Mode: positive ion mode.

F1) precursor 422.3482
78.870: 2
83.087: 2
85.101: 16 = C6H13+
87.044: 2
89.060: 82
90.064: 3
107.071: 4
109.102: 2
127.113: 2
127.149: 2
133.086: 54
151.098: 7
177.115: 9
195.123: 100 = C8H19O5+
196.129: 9
205.111: 8
223.118: 15 = C9H19O6+
358.775: 2
377.326: 15 = C21H45O5+
378.334: 3
What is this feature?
Likely formula C22H44O6 ([M+NH4]+, ion C22H48NO6+). Likely class: Carboxylic acids and derivatives. Estimated probability 0.94. Eluted at 5.7 min.
Ranked candidates for C22H44O6 [M+NH4]+: CCCCCCCCCCCCCOCCOCCOCCOCCOC=O (in silico), p=12%; none of these, p=88%

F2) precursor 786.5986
86.097: 12 = C5H12N+
87.100: 1
104.108: 1
125.000: 6 = C2H6O4P+
184.073: 100 = C5H15NO4P+
185.077: 10
186.078: 2
786.603: 1 = C44H85NO8P+ precursor
Identity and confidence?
PC 36:2, C44H84NO8P, [M+H]+; phosphatidylcholine by its class-specific fragments. Eluted at 5.7 min.

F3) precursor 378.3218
85.101: 28 = C6H13+
89.060: 88
95.086: 2
98.065: 2
99.118: 2
107.071: 4 = C4H11O3+
133.086: 23
151.097: 100 = C6H15O4+
152.101: 5
161.083: 14
179.091: 45 = C7H15O5+
180.096: 4
255.235: 4
281.252: 2
325.837: 3
333.306: 10
Best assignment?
Likely formula C20H40O5 ([M+NH4]+, ion C20H44NO5+). Estimated probability 0.96. Eluted at 5.7 min.
Ranked candidates for C20H40O5 [M+NH4]+: CCCCCCCCCCCCCOCCOCCOCCOC=O (in silico), p=18%; none of these, p=82%

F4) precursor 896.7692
79.054: 23 = C6H7+
81.070: 81 = C6H9+
83.086: 20 = C6H11+
91.055: 7 = C7H7+
93.070: 29 = C7H9+
95.086: 70 = C7H11+
97.065: 4 = C6H9O+
97.101: 11 = C7H13+
105.071: 9 = C8H9+
107.086: 16 = C8H11+
109.101: 35 = C8H13+
119.087: 7
121.101: 19 = C9H13+
123.117: 19 = C9H15+
133.101: 12 = C10H13+
135.117: 14 = C10H15+
137.134: 7
147.119: 9
149.135: 8
161.135: 7
163.150: 8
175.150: 7
245.230: 6
263.237: 13 = C18H31O+
337.279: 8
599.503: 100 = C39H67O4+
600.507: 47
601.517: 20 = C39H69O4+
Best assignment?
Level 3: TG 54:6 | C57H98O6 | [M+NH4]+. Eluted at 5.8 min.

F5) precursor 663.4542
147.116: 1
251.046: 2
307.109: 1
327.078: 32 = C18H16O4P+
328.081: 6
383.141: 54 = C22H24O4P+
384.144: 14
385.146: 2
439.203: 69 = C26H32O4P+
440.207: 23
441.210: 3
447.349: 2
495.266: 100 = C30H40O4P+
496.269: 39
497.273: 5
551.328: 54 = C34H48O4P+
552.332: 21
553.332: 4
607.391: 30 = C38H56O4P+
608.395: 16
609.395: 2
663.454: 6 = C42H64O4P+ precursor
What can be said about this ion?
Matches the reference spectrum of Tris(2,4-di-tert-butylphenyl)phosphate. Formula C42H63O4P, ion [M+H]+, structure CC(C)(C)c1ccc(OP(=O)(Oc2ccc(C(C)(C)C)cc2C(C)(C)C)Oc2ccc(C(C)(C)C)cc2C(C)(C)C)c(C(C)(C)C)c1. Class: Organic phosphoric acids and derivatives. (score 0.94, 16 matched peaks). Eluted at 5.9 min.

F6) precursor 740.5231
79.054: 12 = C6H7+
81.070: 54 = C6H9+
83.086: 10 = C6H11+
91.054: 7 = C7H7+
93.070: 17 = C7H9+
95.086: 44 = C7H11+
97.101: 6 = C7H13+
105.070: 6 = C8H9+
107.085: 12 = C8H11+
109.101: 21 = C8H13+
119.086: 6 = C9H11+
121.101: 9 = C9H13+
123.117: 11 = C9H15+
133.101: 8 = C10H13+
135.117: 6 = C10H15+
137.133: 6 = C10H17+
147.117: 6 = C11H15+
149.133: 5 = C11H17+
161.133: 5 = C12H17+
177.057: 6
263.236: 7 = C18H31O+
306.278: 8 = C20H36NO+
337.274: 5 = C21H37O3+
447.347: 5 = C28H47O4+
551.504: 5 = C35H67O4+
599.503: 100 = C39H67O4+
600.507: 47
601.512: 10
What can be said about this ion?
Level 3: PE 36:4 | C41H74NO8P | [M+H]+. Only the total of carbons and double bonds is known. Eluted at 5.9 min.

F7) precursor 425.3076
79.055: 9 = C6H7+
81.070: 97 = C6H9+
82.074: 8
83.086: 6 = C6H11+
93.070: 17 = C7H9+
95.086: 63 = C7H11+
96.090: 3
97.102: 4 = C7H13+
107.087: 12
109.101: 37 = C8H13+
121.101: 24 = C9H13+
123.117: 18 = C9H15+
135.117: 14 = C10H15+
137.134: 9
141.056: 13
147.118: 3
149.133: 21 = C11H17+
151.076: 4
163.150: 4
165.093: 4
167.070: 100 = C9H11O3+
168.076: 11
181.088: 7
189.167: 3
205.088: 4
207.105: 11
215.110: 8
233.120: 3
Which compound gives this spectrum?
Likely formula C28H40O3 ([M+H]+, ion C28H41O3+). Likely class: Prenol lipids. Estimated probability 0.90. Eluted at 5.9 min.
Ranked candidates for C28H40O3 [M+H]+: COC1=CC(=O)C(C)=C(CC=C(C)CCC=C(C)CCC=C(C)CCC=C(C)C)C1=O, p=45%; COC1=CC(=O)C(CC=C(C)CCC=C(C)CCC=C(C)CCC=C(C)C)=C(C)C1=O (in silico), p=3%; none of these, p=52%

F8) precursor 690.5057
81.070: 50 = C6H9+
83.086: 22 = C6H11+
85.101: 21 = C6H13+
93.070: 12 = C7H9+
95.086: 60 = C7H11+
97.101: 18 = C7H13+
107.087: 12 = C8H11+
109.101: 36 = C8H13+
119.087: 10
121.101: 17 = C9H13+
123.117: 19 = C9H15+
133.101: 12 = C10H13+
135.117: 26 = C10H15+
147.117: 27 = C11H15+
149.134: 12
155.013: 10
161.132: 25 = C12H17+
175.151: 11
277.215: 28 = C18H29O2+
397.383: 56
398.394: 11
447.355: 9
561.488: 30 = C36H65O4+
562.494: 18 = C32H69NO4P+
563.510: 9
575.504: 100
576.507: 46
577.515: 25
Which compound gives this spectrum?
Composition C37H73NO8P+; not identified further. Likely class: Glycerophospholipids. Estimated probability 0.98. Eluted at 6.1 min.

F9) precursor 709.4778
79.055: 3
81.070: 24 = C6H9+
83.086: 7 = C6H11+
85.102: 5 = C6H13+
91.055: 5 = C7H7+
93.070: 7 = C7H9+
95.086: 24 = C7H11+
97.102: 7
107.087: 5
109.101: 12 = C8H13+
119.087: 3
121.103: 5
123.117: 6 = C9H15+
134.982: 100 = CH5NaO4P+
135.119: 5
137.133: 4 = C10H17+
147.119: 3
161.135: 4
263.241: 3
447.355: 3
453.239: 4 = C22H39NaO6P+
575.503: 16
576.505: 7
597.398: 3
597.485: 63
598.489: 32
599.501: 24 = C37H68NaO4+
709.477: 23 = C38H71NaO8P+ precursor
Best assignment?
Likely formula C38H71O8P ([M+Na]+, ion C38H71NaO8P+). Likely class: Glycerophospholipids. Estimated probability 0.94. Eluted at 6.1 min.
Ranked candidates for C38H71O8P [M+Na]+: CCCCCC=CCC=CCCCCCCCC(=O)OC(COC(=O)CCCCCCCCCCCCCCC)COP(=O)(O)OC, p=30%; CCCCCC=CCC=CCCCCCCCC(=O)OCC(COP(=O)(O)OC)OC(=O)CCCCCCCCCCCCCCC (in silico), p=5%; CCCCCCC=CCC=CCCCCCCCC(=O)OC(COC(=O)CCCCCCCCCCCCCC)COP(=O)(O)OC, p=4%; CCCCCC=CCC=CCCCCCCCCCC(=O)OC(COC(=O)CCCCCCCCCCCCC)COP(=O)(O)OC, p=3%; none of these, p=58%

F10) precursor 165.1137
82.065: 2
83.061: 37 = C4H7N2+
84.045: 3
84.056: 2
84.064: 2
107.060: 5 = C6H7N2+
122.071: 5 = C6H8N3+
123.067: 1
123.092: 4 = C7H11N2+
124.087: 100 = C6H10N3+
125.071: 7
125.082: 35 = C5H9N4+
125.107: 1
147.092: 2
148.087: 28 = C8H10N3+
149.071: 3
149.082: 5 = C7H9N4+
149.092: 2
165.114: 52 = C8H13N4+ precursor
What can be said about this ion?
Composition C8H13N4+; not identified further. Estimated probability 1.00. Eluted at 6.2 min.

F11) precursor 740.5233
79.055: 8 = C6H7+
81.070: 45 = C6H9+
83.086: 6 = C6H11+
89.061: 3
93.070: 14 = C7H9+
95.086: 36 = C7H11+
97.102: 3
107.087: 8 = C8H11+
109.101: 14 = C8H13+
117.092: 4
119.087: 3
120.967: 3
121.102: 9 = C9H13+
123.118: 12
124.939: 9
133.103: 3
134.983: 4
135.118: 8
263.240: 3
306.283: 8
447.356: 4
461.203: 21
462.217: 4
551.512: 4
552.514: 4
599.503: 100 = C39H67O4+
600.506: 45
601.523: 10 = C39H69O4+
Annotation?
Fragments are those of a phosphatidylethanolamine. Mass fits PE 36:4, C41H74NO8P, as [M+H]+. Eluted at 6.2 min.

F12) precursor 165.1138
82.065: 2
83.061: 39 = C4H7N2+
84.045: 3
84.064: 2
107.060: 6 = C6H7N2+
108.081: 1
122.071: 6 = C6H8N3+
123.091: 4 = C7H11N2+
124.087: 100 = C6H10N3+
125.071: 8
125.082: 55 = C5H9N4+
125.107: 1
138.102: 1
147.092: 4
148.087: 33 = C8H10N3+
149.071: 2
149.082: 7 = C7H9N4+
165.114: 52 = C8H13N4+ precursor
What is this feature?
Composition C8H13N4+; not identified further. Estimated probability 1.00. Eluted at 6.6 min.

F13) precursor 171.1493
80.928: 1
83.086: 10 = C6H11+
89.071: 84 = C3H9N2O+
90.075: 1
90.977: 1
100.112: 32 = C6H14N+
128.145: 2
129.989: 18
130.063: 7
171.149: 100 = C9H19N2O+ precursor
Annotation?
Likely formula C9H18N2O ([M+H]+, ion C9H19N2O+). Estimated probability 0.96. Eluted at 6.8 min.
Ranked candidates for C9H18N2O [M+H]+: 1-Cyclohexyl-3-ethylurea, CCNC(=O)NC1CCCCC1, p=23%; 2-amino-N-cyclohexylpropanamide, CC(N)C(=O)NC1CCCCC1, p=7%; none of these, p=70%

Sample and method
Sample origin: Zea mays with Bacillus subtilis
Mass spectrometer: Q-Exactive
Preparation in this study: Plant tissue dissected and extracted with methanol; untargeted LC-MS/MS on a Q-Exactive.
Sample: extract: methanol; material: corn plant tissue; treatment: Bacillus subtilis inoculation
Data set: Corn-Bacillus Interaction V
